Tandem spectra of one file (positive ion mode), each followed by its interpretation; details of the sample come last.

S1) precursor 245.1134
strong (>30%): 70.0653 [C4H8N+] 74.0603 [C3H8NO+] 84.0447 [C4H6NO+] 120.0814 [C8H10N+] 130.0506 [C5H8NO3+] 140.0714
medium (5-30%): 98.0605 [C5H8NO+] 112.0762 [C6H10NO+] 125.0716 [C6H9N2O+] 181.0983
ID: The ion is C10H17N2O5+. Another ion of the same compound would help confirm this. RT = 76 s

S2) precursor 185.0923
strong (>30%): 70.0654 [C4H8N+]
medium (5-30%): 60.0446 [C2H6NO+] 68.0497 [C4H6N+] 84.0447 [C4H6NO+] 85.0481 86.0603 [C4H8NO+ (C4H5NO2 lost)] 98.0605 [C5H8NO+ (C3H5NO2 lost)] 114.0556 [C5H8NO2+ (C3H5NO lost)] 125.0717 [C6H9N2O+ (C2H4O2 lost)] 139.0875
ID: The ion is C8H13N2O3+. Class: Carboxylic acids and derivatives. RT = 76 s.
Structure candidates for C8H12N2O3 [M+H]+, most likely first: S,R,R-cyclo(Ala, OHPro), CC1N=C(O)C2CC(O)CN2C1=O, p=22% | O=C1NC(CO)C(=O)N2CCCC12, p=4% | something else, p=74%

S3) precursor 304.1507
strong (>30%): 58.0649 [C3H8N+] 84.0442 [C4H6NO+] 104.0704 [C4H10NO2+] 170.0813 [C8H12NO3+] 233.1136 [C9H17N2O5+ (C3H5NO lost)]
medium (5-30%): 130.0497 [C5H8NO3+] 142.0861 [C7H12NO2+] 177.9980 184.0607 [C8H10NO4+] 216.0870 [C9H14NO5+ (C3H8N2O lost)]
ID: Likely formula C12H21N3O6 ([M+H]+, ion C12H22N3O6+). Class: Carboxylic acids and derivatives. RT = 76 s.
Structure candidates for C12H21N3O6 [M+H]+, most likely first: CCC(NC(=O)CCC(NC(=O)C(C)N)C(=O)O)C(=O)O (in silico), p=18% | something else, p=82%

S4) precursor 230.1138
strong (>30%): 70.0649 [C4H8N+] 230.1139 [C9H16N3O4+ precursor]
medium (5-30%): 71.0489 [C4H7O+] 84.0442 [C4H6NO+] 90.0547 [C3H8NO2+] 115.0865 [C5H11N2O+] 139.0866 [C7H11N2O+ (C2H5NO3 lost)] 155.9828 159.0764 [C6H11N2O3+ (C3H5NO lost)] 184.1082 [C8H14N3O2+ (CH2O2 lost)]
ID: The ion is C9H16N3O4+. Class: Carboxylic acids and derivatives. RT = 76 s

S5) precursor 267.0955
strong (>30%): 87.0437 [C4H7O2+] 163.0856 [C9H11N2O+] 180.0632 [C7H11NNaO3+ (C3H5NO2 lost)] 239.1008 [C9H16N2NaO4+ (CO lost)]
medium (5-30%): 85.0280 [C4H5O2+] 123.0790 124.0866 137.1072 [C8H13N2+] 138.0533 [C5H9NNaO2+] 181.0970 [C9H13N2O2+ (CH3NaO3 lost)]
ID: The ion is C10H16N2NaO5+. Another ion of the same compound would help confirm this. RT = 78 s

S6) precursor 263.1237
strong (>30%): 56.0493 [C3H6N+] 58.0649 [C3H8N+] 70.0284 [C3H4NO+] 74.0233 [C2H4NO2+] 98.0598 [C5H8NO+] 102.0547 [C4H8NO2+] 102.0910 [C5H12NO+] 144.0655 [C6H10NO3+] 148.0967 [C6H14NO3+] 171.0765 [C7H11N2O3+ (C3H8O3 lost)]
ID: Likely formula C10H18N2O6 ([M+H]+, ion C10H19N2O6+). RT = 79 s

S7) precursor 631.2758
strong (>30%): 263.1057
medium (5-30%): 129.1019 [C6H13N2O+] 166.0531 [C5H12NO3S+] 199.1076 [C9H15N2O3+] 209.0920 [C10H13N2O3+] 222.1243 [C11H16N3O2+] 240.1347 [C11H18N3O3+] 351.1694 [C13H27N4O5S+] 369.1761 631.2757 [C26H43N6O10S+ precursor]
ID: Likely formula C26H42N6O10S ([M+H]+, ion C26H43N6O10S+). Class: Polypeptides. RT = 80 s.
Structure candidates for C26H42N6O10S [M+H]+, most likely first: CS(=O)CCC(NC(=O)C1CCCN1C(=O)C(CCC(=O)O)NC(=O)C(CCCCN)NC(=O)C1CCC(=O)N1)C(=O)O (in silico), p=23% | something else, p=77%

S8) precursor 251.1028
strong (>30%): 122.0599 [C7H8NO+]
medium (5-30%): 84.0442 [C4H6NO+] 110.0711 130.0498 [C5H8NO3+] 205.0610 [C10H9N2O3+ (C2H6O lost)] 251.1031 [C12H15N2O4+ precursor]
ID: The ion is C12H15N2O4+. Class: Carboxylic acids and derivatives. RT = 81 s

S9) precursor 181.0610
strong (>30%): 92.0494 [C6H6N+ (C2H3NO3 lost)] 107.0603 [C6H7N2+ (C2H2O3 lost)] 120.0443 [C7H6NO+ (CH3NO2 lost)] 135.0553 [C7H7N2O+ (CH2O2 lost)] 153.0658 [C7H9N2O2+ (CO lost)] 181.0609 [C8H9N2O3+ precursor]
medium (5-30%): 70.0650 78.0337 [C5H4N+] 81.0446 [C4H5N2+] 139.0978
ID: The ion is C8H9N2O3+. May be an in-source fragment. RT = 82 s

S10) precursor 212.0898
strong (>30%): 70.0650 [C4H8N+] 83.0490 [C5H7O+] 84.0442 [C4H6NO+]
medium (5-30%): 130.0499 [C5H8NO3+ (C3H7NaO lost)] 135.0637 138.0545 [C7H8NO2+ (CH7NaO2 lost)] 152.0707 [C8H10NO2+ (H5NaO2 lost)] 153.0741 166.0867 212.0905 [C8H15NNaO4+ precursor]
ID: Likely formula C8H15NO4 ([M+Na]+, ion C8H15NNaO4+). Another ion of the same compound would help confirm this. RT = 83 s

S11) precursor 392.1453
strong (>30%): 134.0600 [C8H8NO+] 263.1029 [C13H15N2O4+]
medium (5-30%): 84.0441 [C4H6NO+] 130.0498 [C5H8NO3+] 149.0234 [C8H5O3+] 217.0978 [C12H13N2O2+] 263.1328 392.1470 [C18H22N3O7+ precursor]
weak (<5%): 106.0655 [C7H8N+]
ID: C18H22N3O7+ fits the precursor and fragments; [M+H]+ of C18H21N3O7. Structure not assigned. RT = 83 s

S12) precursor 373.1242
strong (>30%): 84.0441 [C4H6NO+] 156.0654 [C7H10NO3+] 180.0654 [C9H10NO3+] 373.1245 [C15H21N2O9+ precursor]
medium (5-30%): 85.0281 [C4H5O2+] 134.0600 [C8H8NO+] 152.0706 [C8H10NO2+] 208.0607 [C10H10NO4+] 226.0709 [C10H12NO5+] 327.1193 [C14H19N2O7+ (CH2O2 lost)]
ID: Likely formula C15H20N2O9 ([M+H]+, ion C15H21N2O9+). RT = 84 s

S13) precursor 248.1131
strong (>30%): 58.0650 [C3H8N+] 84.0442 [C4H6NO+] 96.0806 [C6H10N+] 124.0755 [C7H10NO+] 142.0862 [C7H12NO2+] 156.1017 [C8H14NO2+ (C2H4O4 lost)] 170.0812 [C8H12NO3+ (C2H6O3 lost)] 188.0916 [C8H14NO4+ (C2H4O2 lost)]
medium (5-30%): 85.0282 [C4H5O2+] 202.1073 [C9H16NO4+ (CH2O2 lost)]
ID: Likely formula C10H17NO6 ([M+H]+, ion C10H18NO6+). Class: Carboxylic acids and derivatives. RT = 85 s.
Structure candidates for C10H17NO6 [M+H]+, most likely first: CCC(NC(CCC(=O)O)C(=O)O)C(=O)OC (in silico), p=19% | something else, p=81%

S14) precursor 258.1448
strong (>30%): 70.0285 [C3H4NO+] 72.0806 [C4H10N+] 83.0602 [C4H7N2+] 84.0442 [C4H6NO+] 95.0601 [C5H7N2+] 113.0708 [C5H9N2O+] 139.0740 [C6H9N3O+•] 153.1022 [C8H13N2O+] 212.1396 [C10H18N3O2+ (CH2O2 lost)] 258.1452 [C11H20N3O4+ precursor]
ID: The ion is C11H20N3O4+. Class: Carboxylic acids and derivatives. RT = 88 s

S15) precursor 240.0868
strong (>30%): 134.0598 [C8H8NO+] 162.0548 [C9H8NO2+ (C2H6O3 lost)]
medium (5-30%): 84.0441 [C4H6NO+] 85.0281 [C4H5O2+] 110.0599 [C6H8NO+] 148.0388 [C8H6NO2+ (C3H8O3 lost)] 176.0343 [C9H6NO3+ (C2H8O2 lost)] 194.0451 [C9H8NO4+ (C2H6O lost)] 204.0292 222.0401
ID: The ion is C11H14NO5+. RT = 91 s

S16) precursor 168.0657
strong (>30%): 94.0649 [C6H8N+ (C2H2O3 lost)] 122.0600 [C7H8NO+ (CH2O2 lost)]
medium (5-30%): 54.0337 [C3H4N+] 67.0540 [C5H7+] 81.0445 84.0442 [C4H6NO+ (C4H4O2 lost)] 122.0963 140.0342 [C6H6NO3+ (C2H4 lost)] 140.0706 [C7H10NO2+ (CO lost)] 150.0914
ID: The ion is C8H10NO3+. RT = 93 s

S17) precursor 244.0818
strong (>30%): 82.0648 [C5H8N+] 84.0441 [C4H6NO+] 98.0597 [C5H8NO+] 138.0549 [C7H8NO2+] 152.0704 [C8H10NO2+ (C2H4O4 lost)]
medium (5-30%): 110.0598 [C6H8NO+] 113.9635 128.0704 [C6H10NO2+] 156.0654 [C7H10NO3+ (C3H4O3 lost)] 180.0656 [C9H10NO3+ (CH2O2 + H2O lost)]
ID: The ion is C10H14NO6+. Class: Carboxylic acids and derivatives. RT = 94 s.
Structure candidates for C10H13NO6 [M+H]+, most likely first: 2-(2,6-dioxopiperidin-1-yl)pentanedioic acid, O=C(O)CCC(C(=O)O)N1C(=O)CCCC1=O, p=11% | something else, p=89%

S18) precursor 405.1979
strong (>30%): 84.0442 [C4H6NO+] 102.0911 [C5H12NO+] 148.0967 [C6H14NO3+]
medium (5-30%): 74.0599 [C3H8NO+] 102.0547 [C4H8NO2+] 130.0498 [C5H8NO3+] 140.0705 [C7H10NO2+] 168.0659 [C8H10NO3+] 170.0815 [C8H12NO3+] 241.0827
ID: Likely formula C16H28N4O8 ([M+H]+, ion C16H29N4O8+). Class: Carboxylic acids and derivatives. RT = 97 s

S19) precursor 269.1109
strong (>30%): 140.0683 [C5H11NNaO2+] 152.0318 [C5H7NNaO3+]
medium (5-30%): 110.0712 170.0425 [C5H9NNaO4+ (C5H9NO lost)] 177.1018 [C10H13N2O+ (H5NaO4 lost)] 205.0971 224.0903 233.0909 251.1016 269.1127 [C10H18N2NaO5+ precursor]
ID: Likely formula C10H18N2O5 ([M+Na]+, ion C10H18N2NaO5+). Class: Carboxylic acids and derivatives. RT = 100 s.
Structure candidates for C10H18N2O5 [M+Na]+, most likely first: gamma-glutamylvaline, CC(C)C(NC(=O)CCC(N)C(=O)O)C(=O)O, p=9% | CC(C)C(N)C(=O)OC(=O)CCC(N)C(=O)O, p=7% | something else, p=84%

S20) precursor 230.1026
strong (>30%): 55.0541 [C4H7+] 72.0806 [C4H10N+] 184.0970 [C9H14NO3+ (CH2O2 lost)]
medium (5-30%): 59.0490 [C3H7O+] 73.0646 [C4H9O+] 84.0442 [C4H6NO+] 85.0282 [C4H5O2+] 101.0596 [C5H9O2+] 130.0499 [C5H8NO3+] 230.1029 [C10H16NO5+ precursor]
ID: The ion is C10H16NO5+. Class: Carboxylic acids and derivatives. RT = 101 s

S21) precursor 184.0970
strong (>30%): 55.0541 [C4H7+] 72.0805 [C4H10N+] 84.0442 [C4H6NO+] 110.0963 [C7H12N+ (C2H2O3 lost)] 138.0914 [C8H12NO+ (CH2O2 lost)]
medium (5-30%): 59.0489 [C3H7O+] 68.0492 [C4H6N+] 85.0282 [C4H5O2+ (C5H9NO lost)] 94.0649 [C6H8N+ (C3H6O3 lost)] 156.1020 [C8H14NO2+ (CO lost)]
ID: The ion is C9H14NO3+. May be an in-source fragment. RT = 101 s

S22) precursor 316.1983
strong (>30%): 70.0649 [C4H8N+] 72.0806 [C4H10N+] 114.0913 [C6H12NO+] 116.0706 [C5H10NO2+] 158.0925 [C6H12N3O2+] 175.1193 [C6H15N4O2+]
medium (5-30%): 60.0555 114.1026 [C5H12N3+] 130.0974 [C5H12N3O+] 316.1982 [C13H26N5O4+ precursor]
ID: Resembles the [M+H]+ spectrum of Arg-C5:0 (CCCCC(=O)NC(CCCNC(=N)N)C(=O)O, m/z 259.1765); the precursor differs by +C2H3NO. Ion C13H26N5O4+, neutral C13H25N5O4. The link is tentative. RT = 102 s

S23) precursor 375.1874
strong (>30%): 72.0807 [C4H10N+] 84.0444 [C4H6NO+] 130.0499 [C5H8NO3+] 156.1019 [C8H14NO2+] 184.0969 [C9H14NO3+] 241.0820 [C10H13N2O5+]
medium (5-30%): 118.0863 [C5H12NO2+] 129.0658 [C5H9N2O2+] 223.0715 258.1083 [C10H16N3O5+]
ID: Likely formula C15H26N4O7 ([M+H]+, ion C15H27N4O7+). Class: Carboxylic acids and derivatives. RT = 103 s.
Structure candidates for C15H26N4O7 [M+H]+, most likely first: CC(C)C(NC(=O)CCC(N)C(=O)NC(CCC(N)=O)C(=O)O)C(=O)O (in silico), p=15% | something else, p=85%

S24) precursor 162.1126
strong (>30%): 56.0493 [C3H6N+] 58.0650 [C3H8N+] 74.0235 [C2H4NO2+ (C5H12O lost)] 74.0598 [C3H8NO+ (C4H8O2 lost)] 102.0548 [C4H8NO2+ (C3H8O lost)]
medium (5-30%): 84.0442 [C4H6NO+ (C3H10O2 lost)] 116.1070 [C6H14NO+ (CH2O2 lost)]
ID: The ion is C7H16NO3+. Class: Carboxylic acids and derivatives. RT = 103 s

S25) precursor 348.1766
strong (>30%): 102.0912 [C5H12NO+] 148.0968 [C6H14NO3+]
medium (5-30%): 74.0598 [C3H8NO+] 84.0442 [C4H6NO+] 102.0548 [C4H8NO2+] 130.0500 [C5H8NO3+] 170.0814 [C8H12NO3+] 184.0607 [C8H10NO4+] 256.1297 [C11H18N3O4+ (C3H8O3 lost)] 277.1401
ID: Likely formula C14H25N3O7 ([M+H]+, ion C14H26N3O7+). RT = 105 s

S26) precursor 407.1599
strong (>30%): 84.0441 [C4H6NO+] 104.0526 [C4H10NS+] 130.0497 [C5H8NO3+] 133.0317 [C5H9O2S+] 150.0583 [C5H12NO2S+] 168.0655 [C8H10NO3+] 216.0692 [C9H14NO3S+] 241.0823 [C10H13N2O5+]
medium (5-30%): 122.0598 [C7H8NO+] 258.1089 [C10H16N3O5+]
ID: Likely formula C15H26N4O7S ([M+H]+, ion C15H27N4O7S+). Class: Carboxylic acids and derivatives. RT = 105 s.
Structure candidates for C15H26N4O7S [M+H]+, most likely first: CSCCC(NC(=O)CCC(N)C(=O)NC(CCC(N)=O)C(=O)O)C(=O)O (in silico), p=12% | something else, p=88%

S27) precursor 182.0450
strong (>30%): 68.0492 [C4H6N+] 70.0285 [C3H4NO+] 80.0492 [C5H6N+] 108.0442 [C6H6NO+ (C2H2O3 lost)] 136.0392 [C7H6NO2+ (CH2O2 lost)]
medium (5-30%): 68.0129 [C3H2NO+] 68.9969 [C3HO2+] 85.0282 [C4H5O2+ (C4H3NO2 lost)] 154.0499 [C7H8NO3+ (CO lost)] 154.0861
ID: The ion is C8H8NO4+. RT = 106 s

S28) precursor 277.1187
strong (>30%): 84.0442 [C4H6NO+] 147.0917 [C9H11N2+] 277.1192 [C14H17N2O4+ precursor]
medium (5-30%): 85.0281 [C4H5O2+] 102.0545 [C4H8NO2+] 130.0499 [C5H8NO3+] 146.0838 [C9H10N2+•] 148.0606 [C5H10NO4+] 159.0916 [C10H11N2+] 259.1070 [C14H15N2O3+ (H2O lost)]
ID: Likely formula C14H16N2O4 ([M+H]+, ion C14H17N2O4+). RT = 107 s.
Structure candidates for C14H16N2O4 [M+H]+, most likely first: Cc1cc2ncn(C(CCC(=O)O)C(=O)O)c2cc1C (in silico), p=15% | something else, p=85%

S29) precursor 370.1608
strong (>30%): 97.0759 [C5H9N2+] 227.1030 [C10H15N2O4+] 370.1615 [C16H24N3O7+ precursor]
medium (5-30%): 70.0649 [C4H8N+] 84.0441 [C4H6NO+] 84.0804 [C5H10N+] 194.1289 [C10H16N3O+] 240.1348 [C11H18N3O3+] 324.1172 324.1565
ID: Best ion formula, uncertain: C16H24N3O7+. Class: Carboxylic acids and derivatives. RT = 108 s

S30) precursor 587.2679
strong (>30%): 244.1289 [C10H18N3O4+]
medium (5-30%): 86.0960 [C5H12N+] 130.0500 [C5H8NO3+] 147.0759 [C5H11N2O3+] 185.0918 [C8H13N2O3+] 227.1018 [C10H15N2O4+] 359.1562 [C14H23N4O7+]
ID: Likely formula C24H38N6O11 ([M+H]+, ion C24H39N6O11+). Class: Polypeptides. RT = 109 s.
Structure candidates for C24H38N6O11 [M+H]+, most likely first: CC(C)C(N)C(=O)NC(CCC(=O)O)C(=O)NC(CC(=O)O)C(=O)N1CCCC1C(=O)NC(CCC(N)=O)C(=O)O (in silico), p=13% | something else, p=87%

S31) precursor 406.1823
strong (>30%): 84.0442 [C4H6NO+] 102.0912 [C5H12NO+] 148.0968 [C6H14NO3+]
medium (5-30%): 102.0548 [C4H8NO2+] 130.0498 [C5H8NO3+] 148.0604 [C5H10NO4+] 168.0656 [C8H10NO3+] 170.0812 [C8H12NO3+] 241.0820 [C10H13N2O5+] 296.1241 [C13H18N3O5+]
ID: Likely formula C16H27N3O9 ([M+H]+, ion C16H28N3O9+). RT = 109 s

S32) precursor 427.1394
strong (>30%): 136.0618 [C5H6N5+] 144.0656 [C6H10NO3+]
medium (5-30%): 97.0283 [C5H5O2+] 98.0599 [C5H8NO+] 118.0320 [C4H8NOS+] 134.0271 [C4H8NO2S+] 186.0585 [C8H12NO2S+]
weak (<5%): 160.0425 [C6H10NO2S+] 169.0317 [C8H9O2S+] 232.0641
ID: Likely formula C16H22N6O6S ([M+H]+, ion C16H23N6O6S+). Class: 5'-deoxyribonucleosides. RT = 111 s.
Structure candidates for C16H22N6O6S [M+H]+, most likely first: CC(=O)NC(CCSCC1OC(n2cnc3c(N)ncnc32)C(O)C1O)C(=O)O (in silico), p=21% | something else, p=79%

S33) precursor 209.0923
strong (>30%): 70.0649 [C4H8N+] 84.0442 [C4H6NO+]
medium (5-30%): 105.0125 117.0125 123.0232 135.0231 181.0973 [C9H13N2O2+ (CO lost)]
weak (<5%): 125.0706 [C6H9N2O+ (C4H4O2 lost)]
ID: The ion is C10H13N2O3+. Class: Carboxylic acids and derivatives. RT = 111 s.
Structure candidates, most likely first: 1,7-diazatricyclo[7.3.0.03,7]dodecane-2,6,8-trione, O=C1C2CCC(=O)N2C(=O)C2CCCN12 as [M+H]+, p=21% | Cyclo(Pro-Glu), O=C(O)CCC1NC(=O)C2CCCN2C1=O as [M+H-H2O]+, p=10% | PyroGlu-Pro, O=C1CCC(C(=O)N2CCCC2C(=O)O)N1 as [M+H-H2O]+, p=6% | something else, p=63%

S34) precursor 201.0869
strong (>30%): 70.0650 [C4H8N+] 84.0442 [C4H6NO+]
medium (5-30%): 55.0177 [C3H3O+] 56.0494 [C3H6N+] 60.0443 [C2H6NO+] 72.0806 [C4H10N+] 82.0650 [C5H8N+] 86.0963 [C5H12N+] 102.0550 [C4H8NO2+ (C4H5NO2 lost)] 130.0500 [C5H8NO3+ (C3H5NO lost)]
ID: The ion is C8H13N2O4+. Class: Carboxylic acids and derivatives. RT = 112 s

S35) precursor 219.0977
strong (>30%): 84.0442 [C4H6NO+] 130.0500 [C5H8NO3+ (C3H7NO2 lost)] 148.0606 [C5H10NO4+ (C3H5NO lost)]
medium (5-30%): 56.0494 [C3H6N+] 72.0806 [C4H10N+] 74.0598 [C3H8NO+] 86.0960 [C5H12N+] 102.0548 [C4H8NO2+] 120.0805 203.1440
ID: The ion is C8H15N2O5+. Class: Carboxylic acids and derivatives. RT = 113 s

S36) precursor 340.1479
strong (>30%): 223.0690 [C8H12N2NaO4+] 241.0795 [C8H14N2NaO5+ (C5H9NO lost)] 340.1476 [C13H23N3NaO6+ precursor]
medium (5-30%): 140.0682 [C5H11NNaO2+] 152.0317 [C5H7NNaO3+] 170.0424 [C5H9NNaO4+] 180.0267 [C6H7NNaO4+] 206.0424 [C8H9NNaO4+] 251.1001 [C10H16N2NaO4+ (C3H7NO2 lost)] 269.1108 [C10H18N2NaO5+ (C3H5NO lost)]
ID: Likely formula C13H23N3O6 ([M+Na]+, ion C13H23N3NaO6+). RT = 113 s

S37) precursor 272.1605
strong (>30%): 72.0806 [C4H10N+] 98.0962 [C6H12N+]
medium (5-30%): 84.0442 [C4H6NO+] 85.0282 [C4H5O2+] 110.0599 [C6H8NO+] 130.0500 [C5H8NO3+] 134.0600 [C8H8NO+] 162.0550 [C9H8NO2+] 184.0970 [C9H14NO3+ (C3H8N2O lost)] 208.0608
ID: The ion is C12H22N3O4+. RT = 113 s

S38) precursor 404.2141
strong (>30%): 70.0650 [C4H8N+] 72.0807 [C4H10N+] 113.0709 [C5H9N2O+] 115.0865 [C5H11N2O+] 118.0862 [C5H12NO2+] 159.0763 [C6H11N2O3+] 184.0968 [C9H14NO3+] 247.1287 [C10H19N2O5+] 270.1083 [C11H16N3O5+]
medium (5-30%): 84.0444 [C4H6NO+]
ID: Likely formula C16H29N5O7 ([M+H]+, ion C16H30N5O7+). Class: Carboxylic acids and derivatives. RT = 114 s

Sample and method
Organism: Amycolatopsis japonicum
Acquired on: Orbitrap ID-X
Study design: Spatial metabolomics of Amycolatopsis japonicum on agar plates interacting with different soil bacterial strains. The design compares a strain with a deletion of the EDDS biosynthesis gene with a strain of Sp44 as interaction partners, sampled at several positions on the plate.
Preparation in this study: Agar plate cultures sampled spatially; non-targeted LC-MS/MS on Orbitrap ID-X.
Setting: agar plate
Genotype: EDDS gene deletion mutant
Dataset: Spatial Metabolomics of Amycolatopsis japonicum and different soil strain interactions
Keywords: Amycolatopsis japonicum, Soil bacteria, Metabolic interaction
MassIVE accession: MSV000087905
